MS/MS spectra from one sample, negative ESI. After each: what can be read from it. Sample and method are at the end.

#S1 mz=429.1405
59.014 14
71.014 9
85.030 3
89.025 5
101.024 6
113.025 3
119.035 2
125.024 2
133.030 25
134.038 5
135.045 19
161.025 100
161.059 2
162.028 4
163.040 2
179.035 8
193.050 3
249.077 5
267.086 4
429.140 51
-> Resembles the [M-H]- spectrum of Regaloside C (O=C(C=Cc1ccc(O)c(O)c1)OCC(O)COC1OC(CO)C(O)C(O)C1O, m/z 415.1246); the precursor differs by +CH2. So [M-H]- of C19H26O11. The link is tentative. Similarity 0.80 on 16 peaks. Energy setting: 27.5.
Fragment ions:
  59.014 C2H3O2-
  71.014 C3H3O2-
  85.030 C4H5O2-
  89.025 C3H5O3-
  101.024 C4H5O3-
  113.025 C5H5O3-
  133.030 C8H5O2-
  135.045 C8H7O2-
  161.025 C9H5O3-
  179.035 C9H7O4-
  193.050 C10H9O4-
  249.077 C13H13O5-
  429.140 C19H25O11- precursor

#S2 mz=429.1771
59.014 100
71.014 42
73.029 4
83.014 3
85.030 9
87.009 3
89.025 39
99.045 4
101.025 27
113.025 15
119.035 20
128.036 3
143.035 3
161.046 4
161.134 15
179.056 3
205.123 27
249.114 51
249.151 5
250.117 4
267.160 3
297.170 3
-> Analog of 12:4+3O fatty acyl hexoside (O=C(O)CC1CCC(=O)C1CC=CCCOC1OC(CO)C(O)C(O)C1O); mass difference +42.0106, +C2H2O. So [M-H]- of C20H30O10. Suggests an acetyl group added. The link is tentative. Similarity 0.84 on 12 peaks. Energy setting: 27.5.
Fragment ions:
  59.014 C2H3O2-
  71.014 C3H3O2-
  73.029 C3H5O2-
  83.014 C4H3O2-
  85.030 C4H5O2-
  87.009 C3H3O3-
  89.025 C3H5O3-
  99.045 C5H7O2-
  101.025 C4H5O3-
  113.025 C5H5O3-
  119.035 C4H7O4-
  143.035 C6H7O4-
  161.046 C6H9O5-
  205.123 C13H17O2-
  249.114 C14H17O4-

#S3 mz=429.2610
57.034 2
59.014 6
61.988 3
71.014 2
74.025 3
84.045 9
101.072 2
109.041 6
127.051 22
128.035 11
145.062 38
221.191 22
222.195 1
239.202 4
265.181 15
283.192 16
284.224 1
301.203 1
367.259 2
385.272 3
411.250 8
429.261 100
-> Likely formula C21H38N2O7 ([M-H]-, ion C21H37N2O7-). Likely class: Carboxylic acids and derivatives. Energy setting: 27.5.
Fragment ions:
  57.034 C3H5O-
  59.014 C2H3O2-
  71.014 C3H3O2-
  74.025 C2H4NO2-
  84.045 C4H6NO-
  101.072 C4H9N2O-
  109.041 C5H5N2O-
  127.051 C5H7N2O2-
  128.035 C5H6NO3-
  145.062 C5H9N2O3-
  221.191 C15H25O-
  239.202 C15H27O2-
  265.181 C16H25O3-
  283.192 C16H27O4-
  367.259 C20H35N2O4- (loss of CH2O3)
  385.272 C20H37N2O5- (loss of CO2)
  411.250 C21H35N2O6- (loss of H2O)
  429.261 C21H37N2O7- precursor

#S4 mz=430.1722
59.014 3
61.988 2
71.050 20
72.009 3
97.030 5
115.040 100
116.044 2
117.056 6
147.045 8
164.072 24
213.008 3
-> Tentative composition C19H28NO10-. Energy setting: 27.5.
Fragment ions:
  71.050 C4H7O-
  97.030 C5H5O2-
  115.040 C5H7O3-
  117.056 C5H9O3-
  147.045 C9H7O2-
  164.072 C9H10NO2-

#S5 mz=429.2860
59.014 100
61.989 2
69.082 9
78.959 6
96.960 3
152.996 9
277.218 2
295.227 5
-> No annotation. Energy setting: 27.5.

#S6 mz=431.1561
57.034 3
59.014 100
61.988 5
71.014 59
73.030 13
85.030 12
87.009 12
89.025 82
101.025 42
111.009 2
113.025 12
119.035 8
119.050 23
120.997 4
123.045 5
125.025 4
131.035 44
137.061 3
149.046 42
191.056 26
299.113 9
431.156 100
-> Level 2: osmanthuside H | C19H28O11 | [M-H]- | O1C(COC2OCC(O)(CO)C2O)C(O)C(O)C(O)C1OCCc1ccc(O)cc1 Isomers are not excluded. Energy setting: 27.5.
Fragment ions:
  57.034 C3H5O-
  59.014 C2H3O2-
  71.014 C3H3O2-
  73.030 C3H5O2-
  85.030 C4H5O2-
  87.009 C3H3O3-
  89.025 C3H5O3-
  101.025 C4H5O3-
  113.025 C5H5O3-
  119.035 C4H7O4-
  119.050 C8H7O-
  125.025 C6H5O3-
  131.035 C5H7O4-
  137.061 C8H9O2-
  149.046 C5H9O5-
  191.056 C7H11O6-
  299.113 C14H19O7-
  431.156 C19H27O11- precursor

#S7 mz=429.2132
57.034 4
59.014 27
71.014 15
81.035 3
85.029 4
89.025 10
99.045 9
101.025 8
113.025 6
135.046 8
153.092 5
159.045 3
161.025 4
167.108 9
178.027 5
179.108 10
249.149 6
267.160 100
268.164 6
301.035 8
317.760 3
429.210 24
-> Likely formula C21H34O9 ([M-H]-, ion C21H33O9-). Energy setting: 27.5.
Fragment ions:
  57.034 C3H5O-
  59.014 C2H3O2-
  71.014 C3H3O2-
  89.025 C3H5O3-
  99.045 C5H7O2-
  101.025 C4H5O3-
  113.025 C5H5O3-
  135.046 C8H7O2-
  153.092 C9H13O2-
  167.108 C10H15O2-
  179.108 C11H15O2-
  249.149 C15H21O3-
  267.160 C15H23O4-
  429.210 C21H33O9- precursor

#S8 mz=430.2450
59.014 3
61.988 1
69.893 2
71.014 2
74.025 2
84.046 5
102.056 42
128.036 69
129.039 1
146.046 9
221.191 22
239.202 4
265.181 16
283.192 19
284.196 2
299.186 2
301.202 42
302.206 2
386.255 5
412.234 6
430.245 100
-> Likely formula C21H37NO8 ([M-H]-, ion C21H36NO8-). Energy setting: 27.5.
Possible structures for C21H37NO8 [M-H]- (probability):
  11% O=C(O)CCCCCCC(O)CCCCCCCC(=O)NC(CCC(=O)O)C(=O)O (in silico)
  5% O=C(O)CCCCCCCC(O)CCCCCCC(=O)NC(CCC(=O)O)C(=O)O (in silico)
  84% other
Fragment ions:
  59.014 C2H3O2-
  84.046 C4H6NO-
  102.056 C4H8NO2-
  128.036 C5H6NO3-
  146.046 C5H8NO4-
  221.191 C15H25O-
  239.202 C15H27O2-
  265.181 C16H25O3-
  283.192 C16H27O4-
  301.202 C16H29O5-
  386.255 C20H36NO6- (loss of CO2)
  412.234 C21H34NO7- (loss of H2O)
  430.245 C21H36NO8- precursor

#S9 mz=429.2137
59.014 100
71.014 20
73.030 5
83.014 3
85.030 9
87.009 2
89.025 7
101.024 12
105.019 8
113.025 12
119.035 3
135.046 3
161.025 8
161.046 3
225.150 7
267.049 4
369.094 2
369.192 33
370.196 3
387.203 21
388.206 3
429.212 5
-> Ion formula C21H33O9-; adduct and structure open. Energy setting: 27.5.
Fragment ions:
  59.014 C2H3O2-
  71.014 C3H3O2-
  73.030 C3H5O2-
  85.030 C4H5O2-
  89.025 C3H5O3-
  101.024 C4H5O3-
  105.019 C3H5O4-
  113.025 C5H5O3-
  161.025 C9H5O3-
  225.150 C13H21O3-
  369.192 C19H29O7- (loss of C2H4O2)
  387.203 C19H31O8- (loss of C2H2O)
  429.212 C21H33O9- precursor

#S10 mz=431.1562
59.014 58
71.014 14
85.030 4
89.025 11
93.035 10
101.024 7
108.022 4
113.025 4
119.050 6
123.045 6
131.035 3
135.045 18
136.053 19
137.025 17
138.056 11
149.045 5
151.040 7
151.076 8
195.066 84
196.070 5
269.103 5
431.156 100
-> Likely formula C19H28O11 ([M-H]-, ion C19H27O11-). Energy setting: 27.5.
Fragment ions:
  59.014 C2H3O2-
  71.014 C3H3O2-
  85.030 C4H5O2-
  89.025 C3H5O3-
  93.035 C6H5O-
  101.024 C4H5O3-
  113.025 C5H5O3-
  119.050 C8H7O-
  123.045 C7H7O2-
  135.045 C8H7O2-
  136.053 C8H8O2-•
  137.025 C7H5O3-
  149.045 C5H9O5-
  151.040 C8H7O3-
  151.076 C9H11O2-
  195.066 C10H11O4-
  269.103 C13H17O6-
  431.156 C19H27O11- precursor

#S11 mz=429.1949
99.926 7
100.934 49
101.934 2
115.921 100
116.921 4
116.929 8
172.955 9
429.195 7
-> Unassigned. Energy setting: 27.5.

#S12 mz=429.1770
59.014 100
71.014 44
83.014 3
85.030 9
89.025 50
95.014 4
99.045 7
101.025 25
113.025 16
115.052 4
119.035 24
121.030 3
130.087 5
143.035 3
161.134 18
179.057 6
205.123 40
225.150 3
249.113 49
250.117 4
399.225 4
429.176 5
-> Level 3: related to the [M-H]- ion of 12:4+3O fatty acyl hexoside, O=C(O)CC1CCC(=O)C1CC=CCCOC1OC(CO)C(O)C(O)C1O, with +C2H2O (+42.0106 Da). So [M-H]- of C20H30O10. Probably an acetyl group added; the site is not known. The formula is firmer than the structure. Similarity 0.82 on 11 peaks. Energy setting: 27.5.
Fragment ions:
  59.014 C2H3O2-
  71.014 C3H3O2-
  83.014 C4H3O2-
  85.030 C4H5O2-
  89.025 C3H5O3-
  95.014 C5H3O2-
  99.045 C5H7O2-
  101.025 C4H5O3-
  113.025 C5H5O3-
  119.035 C4H7O4-
  143.035 C6H7O4-
  205.123 C13H17O2-
  249.113 C14H17O4-
  429.176 C20H29O10- precursor

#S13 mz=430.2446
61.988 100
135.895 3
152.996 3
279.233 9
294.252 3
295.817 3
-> Unknown. Energy setting: 27.5.

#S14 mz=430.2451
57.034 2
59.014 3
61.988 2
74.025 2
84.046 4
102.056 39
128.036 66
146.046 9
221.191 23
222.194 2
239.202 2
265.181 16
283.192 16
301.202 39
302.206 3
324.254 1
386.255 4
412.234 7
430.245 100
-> Likely formula C21H37NO8 ([M-H]-, ion C21H36NO8-). Likely class: Carboxylic acids and derivatives. Energy setting: 27.5.
Possible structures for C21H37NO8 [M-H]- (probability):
  11% O=C(O)CCCCCCC(O)CCCCCCCC(=O)NC(CCC(=O)O)C(=O)O (in silico)
  5% O=C(O)CCCCCCCC(O)CCCCCCC(=O)NC(CCC(=O)O)C(=O)O (in silico)
  84% other
Fragment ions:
  59.014 C2H3O2-
  84.046 C4H6NO-
  102.056 C4H8NO2-
  128.036 C5H6NO3-
  146.046 C5H8NO4-
  221.191 C15H25O-
  265.181 C16H25O3-
  283.192 C16H27O4-
  301.202 C16H29O5-
  386.255 C20H36NO6- (loss of CO2)
  412.234 C21H34NO7- (loss of H2O)
  430.245 C21H36NO8- precursor

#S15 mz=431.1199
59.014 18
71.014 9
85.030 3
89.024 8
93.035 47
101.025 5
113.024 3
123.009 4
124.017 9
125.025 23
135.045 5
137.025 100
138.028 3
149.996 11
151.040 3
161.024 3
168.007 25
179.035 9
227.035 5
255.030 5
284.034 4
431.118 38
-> Likely formula C18H24O12 ([M-H]-, ion C18H23O12-). Energy setting: 27.5.
Possible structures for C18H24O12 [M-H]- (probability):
  6% O=C(OC1OC(COC2OCC(O)C(O)C2O)C(O)C(O)C1O)c1ccc(O)cc1 (in silico)
  4% O=C(O)c1ccc(OC2OC(COC3OCC(O)(CO)C3O)C(O)C(O)C2O)cc1
  4% Apiosylglucosyl 4-hydroxybenzoate, O=C(OC1OC(COC2OCC(O)(CO)C2O)C(O)C(O)C1O)c1ccc(O)cc1
  3% O=C(O)c1ccc(OC2OC(COC3OCC(O)C(O)C3O)C(O)C(O)C2O)cc1 (in silico)
  83% other
Fragment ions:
  59.014 C2H3O2-
  71.014 C3H3O2-
  89.024 C3H5O3-
  93.035 C6H5O-
  101.025 C4H5O3-
  125.025 C6H5O3-
  135.045 C8H7O2-
  137.025 C7H5O3-
  168.007 C7H4O5-•
  179.035 C9H7O4-
  227.035 C13H7O4-
  431.118 C18H23O12- precursor

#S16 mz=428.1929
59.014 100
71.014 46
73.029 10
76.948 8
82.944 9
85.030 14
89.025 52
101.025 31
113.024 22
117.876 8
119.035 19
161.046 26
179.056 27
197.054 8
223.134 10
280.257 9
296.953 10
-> Ion formula C20H30NO9-; adduct and structure open. Energy setting: 27.5.
Fragment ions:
  59.014 C2H3O2-
  71.014 C3H3O2-
  73.029 C3H5O2-
  85.030 C4H5O2-
  89.025 C3H5O3-
  101.025 C4H5O3-
  113.024 C5H5O3-
  119.035 C4H7O4-
  161.046 C6H9O5-
  179.056 C6H11O6-
  223.134 C13H19O3-

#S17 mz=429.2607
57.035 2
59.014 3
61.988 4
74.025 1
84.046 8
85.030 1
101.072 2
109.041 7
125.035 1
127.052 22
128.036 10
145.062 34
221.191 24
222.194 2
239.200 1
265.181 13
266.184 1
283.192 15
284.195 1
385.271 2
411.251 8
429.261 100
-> Ion formula C21H37N2O7-; adduct and structure open. Energy setting: 27.5.
Fragment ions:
  57.035 C3H5O-
  59.014 C2H3O2-
  84.046 C4H6NO-
  101.072 C4H9N2O-
  109.041 C5H5N2O-
  125.035 C5H5N2O2-
  127.052 C5H7N2O2-
  128.036 C5H6NO3-
  145.062 C5H9N2O3-
  221.191 C15H25O-
  265.181 C16H25O3-
  283.192 C16H27O4-
  385.271 C20H37N2O5- (loss of CO2)
  411.251 C21H35N2O6- (loss of H2O)
  429.261 C21H37N2O7- precursor

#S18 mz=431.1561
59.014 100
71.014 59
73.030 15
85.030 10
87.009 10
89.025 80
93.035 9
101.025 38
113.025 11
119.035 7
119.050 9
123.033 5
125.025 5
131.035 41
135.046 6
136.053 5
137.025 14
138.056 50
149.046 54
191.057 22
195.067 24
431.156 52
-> C19H28O11, [M-H]-: osmanthuside H or an isomer (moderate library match). C(OC1OCC(O)(CO)C1O)C1OC(OCCc2ccc(O)cc2)C(O)C(O)C1O. Energy setting: 27.5.
Fragment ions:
  59.014 C2H3O2-
  71.014 C3H3O2-
  73.030 C3H5O2-
  85.030 C4H5O2-
  87.009 C3H3O3-
  89.025 C3H5O3-
  101.025 C4H5O3-
  113.025 C5H5O3-
  119.035 C4H7O4-
  119.050 C8H7O-
  125.025 C6H5O3-
  131.035 C5H7O4-
  149.046 C5H9O5-
  191.057 C7H11O6-
  431.156 C19H27O11- precursor

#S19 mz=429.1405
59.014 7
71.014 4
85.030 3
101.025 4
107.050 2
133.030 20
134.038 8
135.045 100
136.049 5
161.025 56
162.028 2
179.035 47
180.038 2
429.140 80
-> Likely formula C19H26O11 ([M-H]-, ion C19H25O11-). Energy setting: 27.5.
Fragment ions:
  59.014 C2H3O2-
  71.014 C3H3O2-
  133.030 C8H5O2-
  135.045 C8H7O2-
  161.025 C9H5O3-
  179.035 C9H7O4-
  429.140 C19H25O11- precursor

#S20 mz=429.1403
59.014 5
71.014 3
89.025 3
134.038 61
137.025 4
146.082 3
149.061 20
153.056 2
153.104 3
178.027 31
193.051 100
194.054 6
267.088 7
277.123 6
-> Likely formula C19H26O11 ([M-H]-, ion C19H25O11-). Energy setting: 27.5.
Possible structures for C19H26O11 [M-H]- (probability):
  4% Regaloside F, COc1cc(C=CC(=O)OCC(O)COC2OC(CO)C(O)C(O)C2O)ccc1O
  4% COc1cc(C=CC(=O)O)ccc1OC(CO)COC1OC(CO)C(O)C(O)C1O (in silico)
  3% COc1ccc(C=CC(=O)OCC(O)COC2OC(CO)C(O)C(O)C2O)cc1O (in silico)
  89% other
Fragment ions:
  59.014 C2H3O2-
  134.038 C8H6O2-•
  137.025 C7H5O3-
  149.061 C9H9O2-
  178.027 C9H6O4-•
  193.051 C10H9O4-
  267.088 C13H15O6-

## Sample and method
Study organism: Clematis chinensis
Mass spectrometer: Q Exactive
Data set: Reference metabolome of Clematis chinensis, several tissues, redundant spectra removed
